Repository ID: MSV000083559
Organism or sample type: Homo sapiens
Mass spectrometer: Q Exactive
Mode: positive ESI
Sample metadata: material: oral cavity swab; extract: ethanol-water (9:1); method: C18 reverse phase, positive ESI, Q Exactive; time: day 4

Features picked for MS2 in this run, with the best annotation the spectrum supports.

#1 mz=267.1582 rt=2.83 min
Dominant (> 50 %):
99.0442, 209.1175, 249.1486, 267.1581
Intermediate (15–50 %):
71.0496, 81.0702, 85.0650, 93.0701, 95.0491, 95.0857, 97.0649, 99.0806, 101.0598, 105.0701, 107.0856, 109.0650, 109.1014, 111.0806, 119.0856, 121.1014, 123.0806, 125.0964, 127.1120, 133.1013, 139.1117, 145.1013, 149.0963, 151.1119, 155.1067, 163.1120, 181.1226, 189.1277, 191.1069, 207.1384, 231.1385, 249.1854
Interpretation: Composition C15H23O4+; not identified further.
Peak formulas, by exact mass: m/z 71.0496 C4H7O+ | m/z 81.0702 C6H9+ | m/z 85.0650 C5H9O+ | m/z 93.0701 C7H9+ | m/z 95.0491 C6H7O+ | m/z 95.0857 C7H11+ | m/z 97.0649 C6H9O+ | m/z 99.0442 C5H7O2+ | m/z 99.0806 C6H11O+ | m/z 101.0598 C5H9O2+ | m/z 105.0701 C8H9+ | m/z 107.0856 C8H11+ | m/z 109.0650 C7H9O+ | m/z 109.1014 C8H13+ | m/z 111.0806 C7H11O+ | m/z 119.0856 C9H11+ | m/z 121.1014 C9H13+ | m/z 127.1120 C8H15O+ | m/z 133.1013 C10H13+ | m/z 139.1117 C9H15O+ | m/z 145.1013 C11H13+ | m/z 149.0963 C10H13O+ | m/z 151.1119 C10H15O+ | m/z 155.1067 C9H15O2+ | m/z 163.1120 C11H15O+ | m/z 181.1226 C11H17O2+ (loss of C4H6O2) | m/z 189.1277 C13H17O+ (loss of C2H6O3) | m/z 191.1069 C12H15O2+ (loss of C3H8O2) | m/z 207.1384 C13H19O2+ (loss of C2H4O2) | m/z 209.1175 C12H17O3+ (loss of C3H6O) | m/z 231.1385 C15H19O2+ (loss of 2 H2O) | m/z 249.1486 C15H21O3+ (loss of H2O) | m/z 267.1581 C15H23O4+ (precursor)

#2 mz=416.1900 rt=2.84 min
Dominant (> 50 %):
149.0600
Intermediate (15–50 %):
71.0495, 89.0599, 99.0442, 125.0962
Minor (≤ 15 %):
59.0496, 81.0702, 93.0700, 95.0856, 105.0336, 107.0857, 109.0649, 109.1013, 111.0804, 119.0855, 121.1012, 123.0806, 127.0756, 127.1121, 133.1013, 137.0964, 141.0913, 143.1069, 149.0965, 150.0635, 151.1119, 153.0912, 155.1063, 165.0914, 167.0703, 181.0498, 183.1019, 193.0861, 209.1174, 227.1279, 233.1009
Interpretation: Likely formula C19H26O9 ([M+NH4]+, ion C19H30NO9+).
Peak formulas, by exact mass: m/z 59.0496 C3H7O+ | m/z 71.0495 C4H7O+ | m/z 81.0702 C6H9+ | m/z 89.0599 C4H9O2+ | m/z 93.0700 C7H9+ | m/z 95.0856 C7H11+ | m/z 99.0442 C5H7O2+ | m/z 105.0336 C7H5O+ | m/z 107.0857 C8H11+ | m/z 109.0649 C7H9O+ | m/z 109.1013 C8H13+ | m/z 111.0804 C7H11O+ | m/z 119.0855 C9H11+ | m/z 121.1012 C9H13+ | m/z 127.0756 C7H11O2+ | m/z 127.1121 C8H15O+ | m/z 133.1013 C10H13+ | m/z 137.0964 C9H13O+ | m/z 141.0913 C8H13O2+ | m/z 143.1069 C8H15O2+ | m/z 149.0600 C9H9O2+ | m/z 149.0965 C10H13O+ | m/z 151.1119 C10H15O+ | m/z 153.0912 C9H13O2+ | m/z 155.1063 C9H15O2+ | m/z 165.0914 C10H13O2+ | m/z 167.0703 C9H11O3+ | m/z 181.0498 C9H9O4+ | m/z 183.1019 C10H15O3+ | m/z 193.0861 C11H13O3+ | m/z 209.1174 C12H17O3+ | m/z 227.1279 C12H19O4+ | m/z 233.1009 C10H17O6+

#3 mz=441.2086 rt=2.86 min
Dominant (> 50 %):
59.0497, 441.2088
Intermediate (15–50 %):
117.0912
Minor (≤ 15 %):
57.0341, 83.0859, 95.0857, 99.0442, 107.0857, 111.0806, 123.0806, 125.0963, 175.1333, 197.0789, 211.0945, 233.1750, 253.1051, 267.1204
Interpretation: Likely formula C20H34O9 ([M+Na]+, ion C20H34NaO9+).
Peak formulas, by exact mass: m/z 57.0341 C3H5O+ | m/z 59.0497 C3H7O+ | m/z 83.0859 C6H11+ | m/z 95.0857 C7H11+ | m/z 99.0442 C5H7O2+ | m/z 107.0857 C8H11+ | m/z 111.0806 C7H11O+ | m/z 117.0912 C6H13O2+ | m/z 175.1333 C9H19O3+ | m/z 197.0789 C8H14NaO4+ | m/z 211.0945 C9H16NaO4+ | m/z 233.1750 C12H25O4+ | m/z 253.1051 C11H18NaO5+ | m/z 267.1204 C12H20NaO5+ | m/z 441.2088 C20H34NaO9+ (precursor)

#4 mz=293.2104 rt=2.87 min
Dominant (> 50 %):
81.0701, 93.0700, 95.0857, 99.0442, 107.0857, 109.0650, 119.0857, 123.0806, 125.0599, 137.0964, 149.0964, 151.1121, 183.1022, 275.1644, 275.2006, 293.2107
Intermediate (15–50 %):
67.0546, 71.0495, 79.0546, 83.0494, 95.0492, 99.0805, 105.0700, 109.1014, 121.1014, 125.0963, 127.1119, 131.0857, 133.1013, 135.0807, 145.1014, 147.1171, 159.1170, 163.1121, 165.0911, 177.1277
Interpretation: Composition C18H29O3+; not identified further.
Peak formulas, by exact mass: m/z 67.0546 C5H7+ | m/z 71.0495 C4H7O+ | m/z 79.0546 C6H7+ | m/z 81.0701 C6H9+ | m/z 83.0494 C5H7O+ | m/z 93.0700 C7H9+ | m/z 95.0492 C6H7O+ | m/z 95.0857 C7H11+ | m/z 99.0442 C5H7O2+ | m/z 99.0805 C6H11O+ | m/z 105.0700 C8H9+ | m/z 107.0857 C8H11+ | m/z 109.0650 C7H9O+ | m/z 109.1014 C8H13+ | m/z 119.0857 C9H11+ | m/z 121.1014 C9H13+ | m/z 125.0599 C7H9O2+ | m/z 127.1119 C8H15O+ | m/z 131.0857 C10H11+ | m/z 133.1013 C10H13+ | m/z 135.0807 C9H11O+ | m/z 137.0964 C9H13O+ | m/z 145.1014 C11H13+ | m/z 147.1171 C11H15+ | m/z 149.0964 C10H13O+ | m/z 151.1121 C10H15O+ | m/z 159.1170 C12H15+ | m/z 163.1121 C11H15O+ | m/z 165.0911 C10H13O2+ | m/z 177.1277 C12H17O+ | m/z 183.1022 C10H15O3+ | m/z 275.2006 C18H27O2+ (loss of H2O) | m/z 293.2107 C18H29O3+ (precursor)

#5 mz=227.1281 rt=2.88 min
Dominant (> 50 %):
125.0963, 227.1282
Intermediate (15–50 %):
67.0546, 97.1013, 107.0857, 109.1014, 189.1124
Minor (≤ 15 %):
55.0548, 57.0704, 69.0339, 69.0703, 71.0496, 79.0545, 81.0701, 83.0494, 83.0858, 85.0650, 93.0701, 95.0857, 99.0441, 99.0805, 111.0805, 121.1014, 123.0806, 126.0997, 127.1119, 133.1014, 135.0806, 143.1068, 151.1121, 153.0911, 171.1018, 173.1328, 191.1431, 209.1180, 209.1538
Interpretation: Composition C12H19O4+; not identified further.
Peak formulas, by exact mass: m/z 55.0548 C4H7+ | m/z 57.0704 C4H9+ | m/z 67.0546 C5H7+ | m/z 69.0339 C4H5O+ | m/z 69.0703 C5H9+ | m/z 71.0496 C4H7O+ | m/z 79.0545 C6H7+ | m/z 81.0701 C6H9+ | m/z 83.0494 C5H7O+ | m/z 83.0858 C6H11+ | m/z 85.0650 C5H9O+ | m/z 93.0701 C7H9+ | m/z 95.0857 C7H11+ | m/z 97.1013 C7H13+ | m/z 99.0441 C5H7O2+ | m/z 99.0805 C6H11O+ | m/z 107.0857 C8H11+ | m/z 109.1014 C8H13+ | m/z 111.0805 C7H11O+ | m/z 121.1014 C9H13+ | m/z 127.1119 C8H15O+ | m/z 133.1014 C10H13+ (loss of C2H6O4) | m/z 135.0806 C9H11O+ (loss of C3H8O3) | m/z 143.1068 C8H15O2+ (loss of C4H4O2) | m/z 151.1121 C10H15O+ (loss of C2H4O3) | m/z 153.0911 C9H13O2+ (loss of C3H6O2) | m/z 171.1018 C9H15O3+ (loss of C3H4O) | m/z 189.1124 C9H17O4+ (loss of C3H2) | m/z 209.1180 C12H17O3+ (loss of H2O) | m/z 227.1282 C12H19O4+ (precursor)

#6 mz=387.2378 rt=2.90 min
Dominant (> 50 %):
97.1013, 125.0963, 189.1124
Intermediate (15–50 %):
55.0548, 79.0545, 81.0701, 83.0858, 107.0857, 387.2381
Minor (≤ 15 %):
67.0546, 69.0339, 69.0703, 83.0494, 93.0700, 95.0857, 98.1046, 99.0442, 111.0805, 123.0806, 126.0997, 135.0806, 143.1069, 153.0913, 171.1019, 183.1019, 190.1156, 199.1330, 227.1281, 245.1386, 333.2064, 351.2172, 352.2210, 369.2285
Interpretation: Composition C20H35O7+; not identified further.
Peak formulas, by exact mass: m/z 55.0548 C4H7+ | m/z 67.0546 C5H7+ | m/z 69.0339 C4H5O+ | m/z 69.0703 C5H9+ | m/z 79.0545 C6H7+ | m/z 81.0701 C6H9+ | m/z 83.0494 C5H7O+ | m/z 83.0858 C6H11+ | m/z 93.0700 C7H9+ | m/z 95.0857 C7H11+ | m/z 97.1013 C7H13+ | m/z 99.0442 C5H7O2+ | m/z 107.0857 C8H11+ | m/z 111.0805 C7H11O+ | m/z 135.0806 C9H11O+ | m/z 143.1069 C8H15O2+ | m/z 153.0913 C9H13O2+ | m/z 171.1019 C9H15O3+ | m/z 183.1019 C10H15O3+ | m/z 189.1124 C9H17O4+ | m/z 199.1330 C11H19O3+ | m/z 227.1281 C12H19O4+ | m/z 245.1386 C12H21O5+ | m/z 333.2064 C20H29O4+ (loss of 3 H2O) | m/z 351.2172 C20H31O5+ (loss of 2 H2O) | m/z 369.2285 C20H33O6+ (loss of H2O) | m/z 387.2381 C20H35O7+ (precursor)

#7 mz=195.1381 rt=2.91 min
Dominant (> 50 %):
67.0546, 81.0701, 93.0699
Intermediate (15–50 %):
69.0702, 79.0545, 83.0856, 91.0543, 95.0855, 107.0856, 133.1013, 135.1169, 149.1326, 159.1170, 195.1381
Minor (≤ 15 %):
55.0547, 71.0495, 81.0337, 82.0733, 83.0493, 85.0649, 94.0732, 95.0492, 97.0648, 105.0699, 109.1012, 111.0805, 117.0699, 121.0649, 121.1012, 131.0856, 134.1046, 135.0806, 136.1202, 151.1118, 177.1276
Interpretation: Composition C12H19O2+; not identified further.
Peak formulas, by exact mass: m/z 55.0547 C4H7+ | m/z 67.0546 C5H7+ | m/z 69.0702 C5H9+ | m/z 71.0495 C4H7O+ | m/z 79.0545 C6H7+ | m/z 81.0337 C5H5O+ | m/z 81.0701 C6H9+ | m/z 83.0493 C5H7O+ | m/z 83.0856 C6H11+ | m/z 85.0649 C5H9O+ | m/z 91.0543 C7H7+ | m/z 93.0699 C7H9+ | m/z 95.0492 C6H7O+ | m/z 95.0855 C7H11+ | m/z 97.0648 C6H9O+ (loss of C6H10O) | m/z 105.0699 C8H9+ (loss of C4H10O2) | m/z 107.0856 C8H11+ (loss of C4H8O2) | m/z 109.1012 C8H13+ (loss of C4H6O2) | m/z 111.0805 C7H11O+ (loss of C5H8O) | m/z 117.0699 C9H9+ (loss of C3H10O2) | m/z 121.0649 C8H9O+ (loss of C4H10O) | m/z 121.1012 C9H13+ (loss of C3H6O2) | m/z 131.0856 C10H11+ (loss of C2H8O2) | m/z 133.1013 C10H13+ (loss of C2H6O2) | m/z 135.0806 C9H11O+ (loss of C3H8O) | m/z 135.1169 C10H15+ (loss of C2H4O2) | m/z 149.1326 C11H17+ (loss of CH2O2) | m/z 151.1118 C10H15O+ (loss of C2H4O) | m/z 159.1170 C12H15+ (loss of 2 H2O) | m/z 177.1276 C12H17O+ (loss of H2O) | m/z 195.1381 C12H19O2+ (precursor)

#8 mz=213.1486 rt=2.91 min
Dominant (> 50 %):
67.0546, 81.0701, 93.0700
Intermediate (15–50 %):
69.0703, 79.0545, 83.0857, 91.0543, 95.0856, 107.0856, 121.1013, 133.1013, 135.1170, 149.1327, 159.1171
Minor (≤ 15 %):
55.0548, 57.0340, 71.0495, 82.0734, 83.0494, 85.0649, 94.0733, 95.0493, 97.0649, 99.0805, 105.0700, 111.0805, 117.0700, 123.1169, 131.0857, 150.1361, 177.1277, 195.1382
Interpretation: Composition C12H21O3+; not identified further.
Peak formulas, by exact mass: m/z 55.0548 C4H7+ | m/z 57.0340 C3H5O+ | m/z 67.0546 C5H7+ | m/z 69.0703 C5H9+ | m/z 71.0495 C4H7O+ | m/z 79.0545 C6H7+ | m/z 81.0701 C6H9+ | m/z 83.0494 C5H7O+ | m/z 83.0857 C6H11+ | m/z 85.0649 C5H9O+ | m/z 91.0543 C7H7+ | m/z 93.0700 C7H9+ | m/z 95.0493 C6H7O+ | m/z 95.0856 C7H11+ | m/z 97.0649 C6H9O+ | m/z 99.0805 C6H11O+ | m/z 105.0700 C8H9+ | m/z 107.0856 C8H11+ | m/z 111.0805 C7H11O+ | m/z 117.0700 C9H9+ (loss of C3H12O3) | m/z 121.1013 C9H13+ (loss of C3H8O3) | m/z 123.1169 C9H15+ (loss of C3H6O3) | m/z 131.0857 C10H11+ (loss of C2H10O3) | m/z 133.1013 C10H13+ (loss of C2H8O3) | m/z 135.1170 C10H15+ (loss of C2H6O3) | m/z 149.1327 C11H17+ (loss of CH2O2 + H2O) | m/z 159.1171 C12H15+ (loss of 3 H2O) | m/z 177.1277 C12H17O+ (loss of 2 H2O) | m/z 195.1382 C12H19O2+ (loss of H2O)

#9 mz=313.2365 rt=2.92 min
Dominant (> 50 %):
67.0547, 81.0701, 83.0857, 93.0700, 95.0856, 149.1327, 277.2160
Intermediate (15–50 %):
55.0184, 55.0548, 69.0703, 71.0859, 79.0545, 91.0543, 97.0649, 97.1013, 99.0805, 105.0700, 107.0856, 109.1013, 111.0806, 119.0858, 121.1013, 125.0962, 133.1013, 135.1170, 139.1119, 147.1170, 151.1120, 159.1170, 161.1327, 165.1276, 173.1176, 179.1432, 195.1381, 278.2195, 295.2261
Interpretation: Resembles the [M+H-H2O]+ spectrum of FA 18:2;O3 (m/z 311.2217); the precursor differs by +H2. Ion formula C18H33O4+. Probably two more hydrogens (a reduced form); the site is not known. The scaffold is a hypothesis.
Peak formulas, by exact mass: m/z 55.0548 C4H7+ | m/z 67.0547 C5H7+ | m/z 69.0703 C5H9+ | m/z 71.0859 C5H11+ | m/z 79.0545 C6H7+ | m/z 81.0701 C6H9+ | m/z 83.0857 C6H11+ | m/z 91.0543 C7H7+ | m/z 93.0700 C7H9+ | m/z 95.0856 C7H11+ | m/z 97.0649 C6H9O+ | m/z 97.1013 C7H13+ | m/z 99.0805 C6H11O+ | m/z 105.0700 C8H9+ | m/z 107.0856 C8H11+ | m/z 109.1013 C8H13+ | m/z 111.0806 C7H11O+ | m/z 119.0858 C9H11+ | m/z 121.1013 C9H13+ | m/z 133.1013 C10H13+ | m/z 135.1170 C10H15+ | m/z 139.1119 C9H15O+ | m/z 147.1170 C11H15+ | m/z 149.1327 C11H17+ | m/z 151.1120 C10H15O+ | m/z 159.1170 C12H15+ | m/z 161.1327 C12H17+ | m/z 165.1276 C11H17O+ | m/z 179.1432 C12H19O+ | m/z 195.1381 C12H19O2+ | m/z 277.2160 C18H29O2+ (loss of 2 H2O) | m/z 295.2261 C18H31O3+ (loss of H2O)

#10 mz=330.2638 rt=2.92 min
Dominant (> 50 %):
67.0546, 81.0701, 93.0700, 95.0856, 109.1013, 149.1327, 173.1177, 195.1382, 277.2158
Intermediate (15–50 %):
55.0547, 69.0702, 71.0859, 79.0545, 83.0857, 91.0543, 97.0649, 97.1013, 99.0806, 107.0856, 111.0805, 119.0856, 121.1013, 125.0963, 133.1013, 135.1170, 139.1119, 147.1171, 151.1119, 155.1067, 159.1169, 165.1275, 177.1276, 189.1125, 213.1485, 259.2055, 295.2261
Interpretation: Likely formula C18H32O4 ([M+NH4]+, ion C18H36NO4+).
Peak formulas, by exact mass: m/z 55.0547 C4H7+ | m/z 67.0546 C5H7+ | m/z 69.0702 C5H9+ | m/z 71.0859 C5H11+ | m/z 79.0545 C6H7+ | m/z 81.0701 C6H9+ | m/z 83.0857 C6H11+ | m/z 91.0543 C7H7+ | m/z 93.0700 C7H9+ | m/z 95.0856 C7H11+ | m/z 97.0649 C6H9O+ | m/z 97.1013 C7H13+ | m/z 99.0806 C6H11O+ | m/z 107.0856 C8H11+ | m/z 109.1013 C8H13+ | m/z 111.0805 C7H11O+ | m/z 119.0856 C9H11+ | m/z 121.1013 C9H13+ | m/z 133.1013 C10H13+ | m/z 135.1170 C10H15+ | m/z 139.1119 C9H15O+ | m/z 147.1171 C11H15+ | m/z 149.1327 C11H17+ | m/z 151.1119 C10H15O+ | m/z 155.1067 C9H15O2+ | m/z 159.1169 C12H15+ | m/z 165.1275 C11H17O+ | m/z 173.1177 C9H17O3+ | m/z 177.1276 C12H17O+ | m/z 189.1125 C9H17O4+ | m/z 213.1485 C12H21O3+ | m/z 259.2055 C18H27O+ (loss of H9NO3) | m/z 277.2158 C18H29O2+ (loss of 2 H2O + NH3) | m/z 295.2261 C18H31O3+ (loss of H2O + NH3)

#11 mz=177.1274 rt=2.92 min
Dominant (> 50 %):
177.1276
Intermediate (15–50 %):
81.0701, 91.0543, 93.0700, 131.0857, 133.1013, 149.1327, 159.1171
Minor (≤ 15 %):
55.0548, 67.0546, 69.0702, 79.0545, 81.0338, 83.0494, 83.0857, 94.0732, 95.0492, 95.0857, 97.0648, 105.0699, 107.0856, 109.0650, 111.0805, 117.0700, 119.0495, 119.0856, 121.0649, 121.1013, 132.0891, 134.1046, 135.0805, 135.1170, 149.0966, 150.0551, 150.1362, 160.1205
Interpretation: Composition C12H17O+; not identified further.
Peak formulas, by exact mass: m/z 55.0548 C4H7+ | m/z 67.0546 C5H7+ | m/z 69.0702 C5H9+ | m/z 79.0545 C6H7+ (loss of C6H10O) | m/z 81.0338 C5H5O+ (loss of C7H12) | m/z 81.0701 C6H9+ (loss of C6H8O) | m/z 83.0494 C5H7O+ (loss of C7H10) | m/z 83.0857 C6H11+ (loss of C6H6O) | m/z 91.0543 C7H7+ (loss of C5H10O) | m/z 93.0700 C7H9+ (loss of C5H8O) | m/z 95.0492 C6H7O+ (loss of C6H10) | m/z 95.0857 C7H11+ (loss of C5H6O) | m/z 97.0648 C6H9O+ (loss of C6H8) | m/z 105.0699 C8H9+ (loss of C4H8O) | m/z 107.0856 C8H11+ (loss of C4H6O) | m/z 109.0650 C7H9O+ (loss of C5H8) | m/z 111.0805 C7H11O+ (loss of C5H6) | m/z 117.0700 C9H9+ (loss of C3H8O) | m/z 119.0495 C8H7O+ (loss of C4H10) | m/z 119.0856 C9H11+ (loss of C3H6O) | m/z 121.0649 C8H9O+ (loss of C4H8) | m/z 121.1013 C9H13+ (loss of C3H4O) | m/z 131.0857 C10H11+ (loss of C2H6O) | m/z 133.1013 C10H13+ (loss of C2H4O) | m/z 135.0805 C9H11O+ (loss of C3H6) | m/z 135.1170 C10H15+ (loss of C2H2O) | m/z 149.0966 C10H13O+ (loss of C2H4) | m/z 149.1327 C11H17+ (loss of CO) | m/z 159.1171 C12H15+ (loss of H2O) | m/z 177.1276 C12H17O+ (precursor)

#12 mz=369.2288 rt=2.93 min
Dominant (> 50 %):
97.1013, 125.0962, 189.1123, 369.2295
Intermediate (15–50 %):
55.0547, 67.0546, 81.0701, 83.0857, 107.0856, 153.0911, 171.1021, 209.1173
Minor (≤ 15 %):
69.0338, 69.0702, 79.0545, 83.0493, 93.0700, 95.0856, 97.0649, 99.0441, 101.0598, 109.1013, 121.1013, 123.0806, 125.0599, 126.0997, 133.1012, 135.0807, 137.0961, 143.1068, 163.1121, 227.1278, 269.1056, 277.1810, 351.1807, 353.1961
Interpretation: Composition C20H33O6+; not identified further.
Peak formulas, by exact mass: m/z 55.0547 C4H7+ | m/z 67.0546 C5H7+ | m/z 69.0338 C4H5O+ | m/z 69.0702 C5H9+ | m/z 79.0545 C6H7+ | m/z 81.0701 C6H9+ | m/z 83.0493 C5H7O+ | m/z 83.0857 C6H11+ | m/z 93.0700 C7H9+ | m/z 95.0856 C7H11+ | m/z 97.0649 C6H9O+ | m/z 97.1013 C7H13+ | m/z 99.0441 C5H7O2+ | m/z 101.0598 C5H9O2+ | m/z 107.0856 C8H11+ | m/z 109.1013 C8H13+ | m/z 121.1013 C9H13+ | m/z 125.0599 C7H9O2+ | m/z 133.1012 C10H13+ | m/z 135.0807 C9H11O+ | m/z 137.0961 C9H13O+ | m/z 143.1068 C8H15O2+ | m/z 153.0911 C9H13O2+ | m/z 163.1121 C11H15O+ | m/z 171.1021 C9H15O3+ | m/z 189.1123 C9H17O4+ | m/z 209.1173 C12H17O3+ | m/z 227.1278 C12H19O4+ | m/z 277.1810 C17H25O3+ (loss of C3H8O3) | m/z 353.1961 C19H29O6+ (loss of CH4) | m/z 369.2295 C20H33O6+ (precursor)
